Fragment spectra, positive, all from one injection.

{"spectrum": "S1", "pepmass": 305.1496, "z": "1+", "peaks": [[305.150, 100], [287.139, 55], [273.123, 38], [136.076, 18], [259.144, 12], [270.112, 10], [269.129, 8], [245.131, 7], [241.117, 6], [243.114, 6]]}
Tentative composition C16H21N2O4+. Estimated probability 0.84. Retention 225 s.
Fragment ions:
136.076 C8H10NO+
243.114 C14H15N2O2+ loss of C2H6O2
259.144 C15H19N2O2+ loss of CH2O2
269.129 C16H17N2O2+ loss of 2 H2O
270.112 C16H16NO3+ loss of H2O + NH3
273.123 C15H17N2O3+ loss of CH4O
287.139 C16H19N2O3+ loss of H2O
305.150 precursor

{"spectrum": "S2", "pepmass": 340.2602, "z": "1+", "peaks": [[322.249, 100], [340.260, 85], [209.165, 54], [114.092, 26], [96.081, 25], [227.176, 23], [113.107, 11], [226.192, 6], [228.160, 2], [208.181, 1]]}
Ion formula C18H34N3O3+; adduct and structure open. Likely class: Lactams. Estimated probability 0.99. Retention 222 s.
Fragment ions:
96.081 C6H10N+
113.107 C6H13N2+
114.092 C6H12NO+
209.165 C12H21N2O+
226.192 C12H24N3O+
227.176 C12H23N2O2+
322.249 C18H32N3O2+ loss of H2O
340.260 precursor

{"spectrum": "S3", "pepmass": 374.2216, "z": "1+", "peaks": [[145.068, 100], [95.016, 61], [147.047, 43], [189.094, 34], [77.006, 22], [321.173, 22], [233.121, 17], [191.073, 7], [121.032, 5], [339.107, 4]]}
Unassigned. Retention 234 s.

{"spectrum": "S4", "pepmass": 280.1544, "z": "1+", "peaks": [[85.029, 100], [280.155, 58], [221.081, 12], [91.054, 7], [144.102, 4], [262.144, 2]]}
Ion formula C15H22NO4+; adduct and structure open. Estimated probability 1.00. Retention 228 s.
Fragment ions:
85.029 C4H5O2+
91.054 C7H7+
221.081 C12H13O4+ loss of C3H9N
280.155 precursor

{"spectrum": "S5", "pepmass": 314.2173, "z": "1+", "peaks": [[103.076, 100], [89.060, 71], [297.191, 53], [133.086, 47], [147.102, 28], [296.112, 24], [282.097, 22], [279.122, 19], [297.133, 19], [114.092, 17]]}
C13H32NO7+; most likely C13H28O7 as [M+NH4]+. No structure assigned. Estimated probability 0.97. Retention 220 s.
Possible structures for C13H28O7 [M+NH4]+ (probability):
hexaethylene glycol monomethyl ether, COCCOCCOCCOCCOCCOCCO: 0.46
something else: 0.54
Fragment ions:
89.060 C4H9O2+
103.076 C5H11O2+
133.086 C6H13O3+
147.102 C7H15O3+
297.191 C13H29O7+ loss of NH3

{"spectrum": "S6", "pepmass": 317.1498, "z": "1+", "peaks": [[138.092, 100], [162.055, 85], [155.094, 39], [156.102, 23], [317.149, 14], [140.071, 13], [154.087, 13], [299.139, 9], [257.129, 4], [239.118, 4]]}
Ion formula C17H21N2O4+; adduct and structure open. Estimated probability 1.00. Retention 230 s.
Fragment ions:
138.092 C8H12NO+
140.071 C7H10NO2+
154.087 C8H12NO2+
156.102 C8H14NO2+
162.055 C9H8NO2+
299.139 C17H19N2O3+ loss of H2O
317.149 precursor

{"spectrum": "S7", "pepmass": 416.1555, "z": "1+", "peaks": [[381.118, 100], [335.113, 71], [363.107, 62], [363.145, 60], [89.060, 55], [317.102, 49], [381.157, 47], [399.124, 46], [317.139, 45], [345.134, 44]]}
C18H26NO10+; most likely C18H22O10 as [M+NH4]+. No structure assigned. Estimated probability 0.96. Retention 226 s.
Fragment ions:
89.060 C4H9O2+
317.102 C17H17O6+ loss of CH9NO4
335.113 C17H19O7+ loss of CH7NO3
363.107 C18H19O8+ loss of 2 H2O + NH3
381.118 C18H21O9+ loss of H2O + NH3

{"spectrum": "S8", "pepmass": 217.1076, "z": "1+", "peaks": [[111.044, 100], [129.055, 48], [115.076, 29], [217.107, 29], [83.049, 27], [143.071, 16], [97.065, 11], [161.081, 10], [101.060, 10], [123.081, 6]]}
Ion formula C10H17O5+; adduct and structure open. Estimated probability 0.94. Retention 228 s.
Fragment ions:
83.049 C5H7O+
97.065 C6H9O+
101.060 C5H9O2+
111.044 C6H7O2+
115.076 C6H11O2+
123.081 C8H11O+ loss of C2H6O4
129.055 C6H9O3+ loss of C4H8O2
143.071 C7H11O3+ loss of C3H6O2
161.081 C7H13O4+ loss of C3H4O
217.107 precursor

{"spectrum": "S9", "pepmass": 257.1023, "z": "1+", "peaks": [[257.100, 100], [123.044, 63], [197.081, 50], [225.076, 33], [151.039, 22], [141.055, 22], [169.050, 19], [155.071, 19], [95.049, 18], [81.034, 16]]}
Unassigned. Retention 228 s.

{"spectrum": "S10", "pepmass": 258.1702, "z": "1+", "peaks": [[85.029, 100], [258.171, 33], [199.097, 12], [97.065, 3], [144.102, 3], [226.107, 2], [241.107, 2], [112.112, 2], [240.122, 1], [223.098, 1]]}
Fragments are those of a acylcarnitine. Mass fits CAR 6:1, C13H23NO4, as [M+H]+. Retention 229 s.
Fragment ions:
85.029 C4H5O2+
199.097 C10H15O4+ loss of C3H9N
258.171 precursor

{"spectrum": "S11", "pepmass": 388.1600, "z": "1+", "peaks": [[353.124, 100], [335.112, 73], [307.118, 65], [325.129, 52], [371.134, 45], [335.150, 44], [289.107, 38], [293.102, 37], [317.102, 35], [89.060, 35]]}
C17H26NO9+; most likely C17H22O9 as [M+NH4]+. No structure assigned. Likely class: Prenol lipids. Estimated probability 0.97. Retention 230 s.
Fragment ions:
89.060 C4H9O2+
289.107 C16H17O5+ loss of CH9NO4
293.102 C15H17O6+ loss of C2H9NO3
307.118 C16H19O6+ loss of CH7NO3
317.102 C17H17O6+ loss of H9NO3
325.129 C16H21O7+ loss of CH5NO2
335.112 C17H19O7+ loss of 2 H2O + NH3
353.124 C17H21O8+ loss of H2O + NH3
371.134 C17H23O9+ loss of NH3

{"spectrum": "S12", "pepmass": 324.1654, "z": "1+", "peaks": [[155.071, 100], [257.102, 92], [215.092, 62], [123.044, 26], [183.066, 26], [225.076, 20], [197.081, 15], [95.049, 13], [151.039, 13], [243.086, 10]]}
C13H26NO8+; most likely C13H22O8 as [M+NH4]+. No structure assigned. Estimated probability 0.95. Retention 227 s.
Fragment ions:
95.049 C6H7O+
123.044 C7H7O2+
151.039 C8H7O3+
155.071 C8H11O3+
197.081 C10H13O4+
215.092 C10H15O5+
225.076 C11H13O5+ loss of C2H13NO3
243.086 C11H15O6+ loss of C2H11NO2
257.102 C12H17O6+ loss of CH9NO2

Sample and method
Source given for the study: environmental samples
Mass spectrometer: Q Exactive
Study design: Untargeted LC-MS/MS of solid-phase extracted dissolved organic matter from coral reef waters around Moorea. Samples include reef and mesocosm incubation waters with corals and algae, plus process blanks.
Extract: solid-phase extraction (PPL)
Setting: coral reef, Moorea
Material: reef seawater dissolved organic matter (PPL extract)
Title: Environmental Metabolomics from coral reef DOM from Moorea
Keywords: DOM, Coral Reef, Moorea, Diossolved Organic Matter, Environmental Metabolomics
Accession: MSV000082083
